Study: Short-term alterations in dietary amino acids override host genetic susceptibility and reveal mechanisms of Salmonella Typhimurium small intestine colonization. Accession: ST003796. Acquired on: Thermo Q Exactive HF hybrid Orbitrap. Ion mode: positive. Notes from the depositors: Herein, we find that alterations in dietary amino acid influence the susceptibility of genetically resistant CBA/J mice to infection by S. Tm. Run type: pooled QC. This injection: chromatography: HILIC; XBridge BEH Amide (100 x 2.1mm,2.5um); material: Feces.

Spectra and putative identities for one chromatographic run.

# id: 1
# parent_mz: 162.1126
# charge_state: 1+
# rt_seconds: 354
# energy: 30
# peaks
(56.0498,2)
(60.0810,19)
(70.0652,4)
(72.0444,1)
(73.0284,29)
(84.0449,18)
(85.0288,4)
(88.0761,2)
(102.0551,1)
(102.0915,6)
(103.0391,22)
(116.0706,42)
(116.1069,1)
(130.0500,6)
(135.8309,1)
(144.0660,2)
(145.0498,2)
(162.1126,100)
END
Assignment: Ion formula C7H16NO3+; adduct and structure open. Likely class: Organonitrogen compounds. Estimated probability 1.00.

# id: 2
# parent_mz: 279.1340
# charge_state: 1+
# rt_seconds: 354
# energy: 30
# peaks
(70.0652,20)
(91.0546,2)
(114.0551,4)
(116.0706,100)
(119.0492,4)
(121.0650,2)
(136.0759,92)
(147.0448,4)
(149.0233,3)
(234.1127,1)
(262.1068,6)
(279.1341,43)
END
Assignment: Fragment formulas: 136.0759 C8H10NO+, 116.0706 C5H10NO2+, 70.0652 C4H8N+. C14H18N2O4, seen as [M+H]+. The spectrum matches tyrosyl-proline, NC(Cc1ccc(O)cc1)C(=O)N1CCCC1C(=O)O (MSI level 2). Compound class: Carboxylic acids and derivatives.

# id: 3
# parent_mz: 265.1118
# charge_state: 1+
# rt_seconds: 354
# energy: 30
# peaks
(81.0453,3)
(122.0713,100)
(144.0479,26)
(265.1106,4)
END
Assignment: Ion formula C12H17N4OS+; adduct and structure open. Likely class: Diazines. Estimated probability 1.00.

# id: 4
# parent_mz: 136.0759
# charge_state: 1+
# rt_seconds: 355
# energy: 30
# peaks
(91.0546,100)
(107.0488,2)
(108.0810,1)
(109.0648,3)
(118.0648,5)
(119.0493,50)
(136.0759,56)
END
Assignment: Ion formula C8H10NO+; adduct and structure open. May be an in-source fragment. Estimated probability 1.00.

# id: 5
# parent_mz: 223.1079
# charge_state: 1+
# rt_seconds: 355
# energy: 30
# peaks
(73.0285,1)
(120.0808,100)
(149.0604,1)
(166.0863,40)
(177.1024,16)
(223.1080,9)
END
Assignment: Glycyl-phenylalanine, NCC(=O)NC(Cc1ccccc1)C(=O)O or a close isomer (C11H14N2O3, [M+H]+). Estimated probability 0.93.
Chance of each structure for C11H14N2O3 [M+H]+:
  0.93 Glycyl-phenylalanine, NCC(=O)NC(Cc1ccccc1)C(=O)O
  0.07 not listed

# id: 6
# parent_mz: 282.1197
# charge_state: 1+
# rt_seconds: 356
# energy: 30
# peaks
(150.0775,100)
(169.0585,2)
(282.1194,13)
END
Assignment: Ion formula C11H16N5O4+; adduct and structure open. Estimated probability 0.92.

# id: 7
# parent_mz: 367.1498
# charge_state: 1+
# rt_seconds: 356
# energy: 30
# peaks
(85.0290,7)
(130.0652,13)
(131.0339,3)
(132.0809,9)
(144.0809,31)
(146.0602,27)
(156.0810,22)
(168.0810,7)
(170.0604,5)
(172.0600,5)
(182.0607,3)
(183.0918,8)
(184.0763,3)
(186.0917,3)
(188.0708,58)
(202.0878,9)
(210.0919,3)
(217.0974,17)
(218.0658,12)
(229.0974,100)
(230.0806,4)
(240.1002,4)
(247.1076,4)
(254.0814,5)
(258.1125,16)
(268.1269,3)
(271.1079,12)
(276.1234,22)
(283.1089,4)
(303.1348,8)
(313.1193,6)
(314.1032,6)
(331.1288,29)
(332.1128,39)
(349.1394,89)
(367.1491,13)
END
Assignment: Level 3: C17H22N2O7 | [M+H]+ | 1-beta-D-Glucopyranosyl-L-tryptophan or isomer | NC(Cc1cn(C2OC(CO)C(O)C(O)C2O)c2ccccc12)C(=O)O. Class: Nucleoside and nucleotide analogues.

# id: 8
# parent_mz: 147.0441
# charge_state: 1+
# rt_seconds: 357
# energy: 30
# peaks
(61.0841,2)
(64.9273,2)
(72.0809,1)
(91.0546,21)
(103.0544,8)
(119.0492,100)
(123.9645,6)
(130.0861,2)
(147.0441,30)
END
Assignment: Fragment formulas: 119.0492 C8H7O+, 103.0544 C8H7+, 91.0546 C7H7+. Ion formula C9H7O2+; adduct and structure open. May be an in-source fragment. Estimated probability 1.00.

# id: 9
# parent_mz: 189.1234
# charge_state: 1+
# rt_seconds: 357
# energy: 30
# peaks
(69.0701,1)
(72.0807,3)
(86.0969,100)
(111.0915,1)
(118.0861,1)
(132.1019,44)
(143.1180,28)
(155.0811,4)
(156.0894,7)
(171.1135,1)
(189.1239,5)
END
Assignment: Peaks explained: 132.1019 C6H14NO2+, 86.0969 C5H12N+. Likely formula C8H16N2O3 ([M+H]+, ion C8H17N2O3+). Estimated probability 0.98.
Chance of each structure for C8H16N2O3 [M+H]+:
  0.16 Gly-Ile, CCC(C)C(NC(=O)CN)C(=O)O
  0.12 Gly-Leu, CC(C)CC(NC(=O)CN)C(=O)O
  0.72 not listed

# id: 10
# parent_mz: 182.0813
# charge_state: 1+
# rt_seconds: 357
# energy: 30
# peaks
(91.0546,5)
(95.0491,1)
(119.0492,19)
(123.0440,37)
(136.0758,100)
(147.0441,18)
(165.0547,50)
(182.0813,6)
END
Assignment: The precursor loses H3N (ammonia) to 165.0547, CH2O2 (formic acid (or H2O + CO)) to 136.0758. Marker ions: 136.0758 tyrosine immonium, 91.0546 benzyl/tropylium. C9H11NO3, seen as [M+H]+. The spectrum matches Tyrosine, OC(=O)C(N)Cc1ccc(O)cc1 (MSI level 2). Isomers are not excluded.

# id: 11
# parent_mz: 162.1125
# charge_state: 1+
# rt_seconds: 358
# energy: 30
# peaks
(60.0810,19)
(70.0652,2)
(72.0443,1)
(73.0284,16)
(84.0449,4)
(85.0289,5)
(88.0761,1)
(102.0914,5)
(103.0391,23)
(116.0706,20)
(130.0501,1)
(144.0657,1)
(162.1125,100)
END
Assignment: Fragments: 116.0706 C5H10NO2+, 103.0391 C4H7O3+, 102.0914 C5H12NO+, 85.0289 C4H5O2+, 73.0284 C3H5O2+, 60.0810 C3H10N+. Ion formula C7H16NO3+; adduct and structure open. Estimated probability 1.00.

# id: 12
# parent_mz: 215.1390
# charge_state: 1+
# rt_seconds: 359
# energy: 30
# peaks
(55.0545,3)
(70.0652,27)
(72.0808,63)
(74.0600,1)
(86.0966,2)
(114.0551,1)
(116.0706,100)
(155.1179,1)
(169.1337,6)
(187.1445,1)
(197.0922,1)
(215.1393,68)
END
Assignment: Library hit: Valylproline; C10H18N2O3; [M+H]+; CC(C)C(N)C(=O)N1CCCC1C(=O)O.

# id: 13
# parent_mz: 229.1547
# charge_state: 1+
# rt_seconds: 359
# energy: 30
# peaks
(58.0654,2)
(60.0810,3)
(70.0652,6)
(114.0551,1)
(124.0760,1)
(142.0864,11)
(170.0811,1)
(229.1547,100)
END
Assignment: Ion formula C11H21N2O3+; adduct and structure open. Likely class: Carboxylic acids and derivatives. May be an in-source fragment. Estimated probability 0.99.

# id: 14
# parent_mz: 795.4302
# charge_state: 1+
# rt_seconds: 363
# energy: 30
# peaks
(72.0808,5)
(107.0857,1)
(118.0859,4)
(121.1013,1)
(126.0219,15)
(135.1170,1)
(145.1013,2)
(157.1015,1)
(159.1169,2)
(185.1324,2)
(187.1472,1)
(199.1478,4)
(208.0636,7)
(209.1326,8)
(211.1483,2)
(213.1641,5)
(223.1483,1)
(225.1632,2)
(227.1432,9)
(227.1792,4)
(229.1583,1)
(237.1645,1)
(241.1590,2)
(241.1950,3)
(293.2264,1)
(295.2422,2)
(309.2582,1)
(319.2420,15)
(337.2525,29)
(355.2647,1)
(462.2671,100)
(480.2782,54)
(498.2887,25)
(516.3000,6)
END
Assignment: Unassigned.

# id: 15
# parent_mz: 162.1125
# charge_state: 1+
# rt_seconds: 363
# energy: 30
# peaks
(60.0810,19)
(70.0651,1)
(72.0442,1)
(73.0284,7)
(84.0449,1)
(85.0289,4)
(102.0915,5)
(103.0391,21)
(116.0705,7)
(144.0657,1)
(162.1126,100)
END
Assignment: Fragments: 116.0705 C5H10NO2+, 103.0391 C4H7O3+, 102.0915 C5H12NO+, 85.0289 C4H5O2+, 73.0284 C3H5O2+, 60.0810 C3H10N+. Ion formula C7H16NO3+; adduct and structure open. Estimated probability 1.00.

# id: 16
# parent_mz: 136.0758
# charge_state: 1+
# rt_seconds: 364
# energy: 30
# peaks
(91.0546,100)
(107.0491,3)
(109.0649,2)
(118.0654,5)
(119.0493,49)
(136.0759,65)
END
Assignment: Ion formula C8H10NO+; adduct and structure open. May be an in-source fragment. Estimated probability 1.00.

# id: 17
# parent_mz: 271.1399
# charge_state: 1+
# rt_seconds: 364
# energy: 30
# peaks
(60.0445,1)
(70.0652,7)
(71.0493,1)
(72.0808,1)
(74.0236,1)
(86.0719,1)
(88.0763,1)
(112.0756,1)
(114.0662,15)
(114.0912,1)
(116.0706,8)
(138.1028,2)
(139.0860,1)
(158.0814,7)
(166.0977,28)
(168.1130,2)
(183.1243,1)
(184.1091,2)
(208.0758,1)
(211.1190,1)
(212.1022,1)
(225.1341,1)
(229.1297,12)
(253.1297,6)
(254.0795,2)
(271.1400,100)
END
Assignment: Assigned ions: 229.1297 C9H17N4O3+, 166.0977 C8H12N3O+, 114.0662 C4H8N3O+. Likely formula C11H18N4O4 ([M+H]+, ion C11H19N4O4+). Likely class: Carboxylic acids and derivatives. Estimated probability 0.98.
Chance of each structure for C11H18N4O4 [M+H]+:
  0.20 CC(=O)NC(CCCN=C1NC(=O)C(C)N1)C(=O)O (in silico)
  0.80 not listed

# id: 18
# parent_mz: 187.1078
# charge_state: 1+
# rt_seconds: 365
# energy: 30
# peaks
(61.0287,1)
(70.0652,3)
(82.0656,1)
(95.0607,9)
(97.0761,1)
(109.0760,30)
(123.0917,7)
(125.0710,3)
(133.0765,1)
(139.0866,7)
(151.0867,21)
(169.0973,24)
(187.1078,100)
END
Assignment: Peaks explained: 169.0973 C8H13N2O2+, 151.0867 C8H11N2O+, 109.0760 C6H9N2+, 95.0607 C5H7N2+. Likely formula C8H14N2O3 ([M+H]+, ion C8H15N2O3+). Likely class: Azoles. Estimated probability 0.92.
